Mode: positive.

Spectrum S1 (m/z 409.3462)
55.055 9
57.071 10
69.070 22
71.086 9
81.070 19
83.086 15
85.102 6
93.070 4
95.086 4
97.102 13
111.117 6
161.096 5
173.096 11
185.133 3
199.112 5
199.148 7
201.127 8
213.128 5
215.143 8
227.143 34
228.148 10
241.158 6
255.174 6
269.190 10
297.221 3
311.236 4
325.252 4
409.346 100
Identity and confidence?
The ion is C29H45O+. Retention 12.2 min.
Peak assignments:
55.055 = C4H7+
57.071 = C4H9+
69.070 = C5H9+
71.086 = C5H11+
81.070 = C6H9+
83.086 = C6H11+
85.102 = C6H13+
93.070 = C7H9+
95.086 = C7H11+
97.102 = C7H13+
111.117 = C8H15+
161.096 = C11H13O+
173.096 = C12H13O+
185.133 = C14H17+
199.112 = C14H15O+
199.148 = C15H19+
201.127 = C14H17O+
213.128 = C15H17O+
215.143 = C15H19O+
227.143 = C16H19O+
241.158 = C17H21O+
255.174 = C18H23O+
269.190 = C19H25O+
297.221 = C21H29O+
311.236 = C22H31O+ loss of C7H14
325.252 = C23H33O+ loss of C6H12
409.346 = precursor

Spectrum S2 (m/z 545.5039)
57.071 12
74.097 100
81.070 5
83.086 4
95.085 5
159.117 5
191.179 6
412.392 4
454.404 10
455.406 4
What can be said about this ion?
Not annotated. Retention 12.2 min.

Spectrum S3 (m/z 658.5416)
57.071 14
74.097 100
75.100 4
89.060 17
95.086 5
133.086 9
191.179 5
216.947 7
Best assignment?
The ion is C41H72NO5+. Retention 12.3 min.
Peak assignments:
57.071 = C4H9+
95.086 = C7H11+
191.179 = C14H23+

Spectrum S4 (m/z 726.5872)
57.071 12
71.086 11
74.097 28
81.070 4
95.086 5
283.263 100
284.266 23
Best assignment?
The ion is C42H80NO8+. Retention 12.6 min.
Peak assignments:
57.071 = C4H9+
71.086 = C5H11+
81.070 = C6H9+
95.086 = C7H11+
283.263 = C18H35O2+

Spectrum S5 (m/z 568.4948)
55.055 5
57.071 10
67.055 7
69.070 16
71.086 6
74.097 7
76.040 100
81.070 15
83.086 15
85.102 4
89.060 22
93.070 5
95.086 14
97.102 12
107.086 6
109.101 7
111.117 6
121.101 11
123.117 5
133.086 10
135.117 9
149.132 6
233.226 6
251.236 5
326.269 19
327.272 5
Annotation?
Ion C34H66NO5+, likely [M+H]+ of C34H65NO5; structure open. Likely class: Carboxylic acids and derivatives. Retention 12.7 min.
Peak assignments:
55.055 = C4H7+
57.071 = C4H9+
67.055 = C5H7+
69.070 = C5H9+
71.086 = C5H11+
74.097 = C4H12N+
76.040 = C2H6NO2+
81.070 = C6H9+
83.086 = C6H11+
85.102 = C6H13+
93.070 = C7H9+
95.086 = C7H11+
97.102 = C7H13+
107.086 = C8H11+
109.101 = C8H13+
111.117 = C8H15+
149.132 = C11H17+
233.226 = C17H29+
326.269 = C19H36NO3+
Chance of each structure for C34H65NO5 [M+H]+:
0.48 CC(C)CCCCCCCCCCCC(=O)OC(CCCCCCCCCCCC(C)C)CC(=O)NCC(=O)O
0.52 other

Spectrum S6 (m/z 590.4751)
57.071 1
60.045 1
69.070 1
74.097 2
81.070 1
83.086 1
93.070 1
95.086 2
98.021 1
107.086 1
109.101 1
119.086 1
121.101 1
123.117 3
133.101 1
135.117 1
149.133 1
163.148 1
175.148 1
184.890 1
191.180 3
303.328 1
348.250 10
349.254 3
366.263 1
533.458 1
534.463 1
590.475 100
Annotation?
Ion C34H65NNaO5+, likely [M+Na]+ of C34H65NO5; structure open. This ion alone may not settle the call. Retention 12.7 min.
Peak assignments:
57.071 = C4H9+
60.045 = C2H6NO+
69.070 = C5H9+
74.097 = C4H12N+
81.070 = C6H9+
83.086 = C6H11+
93.070 = C7H9+
95.086 = C7H11+
98.021 = C2H5NNaO2+
107.086 = C8H11+
109.101 = C8H13+
119.086 = C9H11+
149.133 = C11H17+
163.148 = C12H19+
175.148 = C13H19+
191.180 = C14H23+
348.250 = C19H35NNaO3+
366.263 = C21H36NO4+
533.458 = C34H61O4+ loss of H4NNaO
590.475 = precursor

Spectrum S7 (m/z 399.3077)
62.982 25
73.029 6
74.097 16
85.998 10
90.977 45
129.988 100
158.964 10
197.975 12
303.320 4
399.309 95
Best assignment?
Not annotated. Retention 12.9 min.

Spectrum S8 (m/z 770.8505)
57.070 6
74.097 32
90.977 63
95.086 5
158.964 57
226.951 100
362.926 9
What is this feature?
Unassigned. Retention 12.9 min.

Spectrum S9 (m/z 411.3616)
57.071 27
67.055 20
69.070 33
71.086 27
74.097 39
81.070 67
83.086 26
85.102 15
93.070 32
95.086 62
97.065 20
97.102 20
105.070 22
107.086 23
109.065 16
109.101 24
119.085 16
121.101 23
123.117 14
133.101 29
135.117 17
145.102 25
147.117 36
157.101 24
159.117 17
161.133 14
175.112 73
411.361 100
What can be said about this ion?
The ion is C29H47O+. Likely class: Steroids and steroid derivatives. Retention 13.0 min.
Peak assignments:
57.071 = C4H9+
67.055 = C5H7+
69.070 = C5H9+
71.086 = C5H11+
81.070 = C6H9+
83.086 = C6H11+
85.102 = C6H13+
93.070 = C7H9+
95.086 = C7H11+
97.065 = C6H9O+
97.102 = C7H13+
105.070 = C8H9+
107.086 = C8H11+
109.065 = C7H9O+
109.101 = C8H13+
119.085 = C9H11+
157.101 = C12H13+
161.133 = C12H17+
175.112 = C12H15O+
411.361 = precursor

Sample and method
Source given for the study: environmental samples
MS platform: Q Exactive HF
Preparation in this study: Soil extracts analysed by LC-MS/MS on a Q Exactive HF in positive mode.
Setting: forest
Method: positive mode LC-MS/MS, Q Exactive HF
Material: forest soil
Study: Tuebingen Forest Soil Meta-Metabolome
Repository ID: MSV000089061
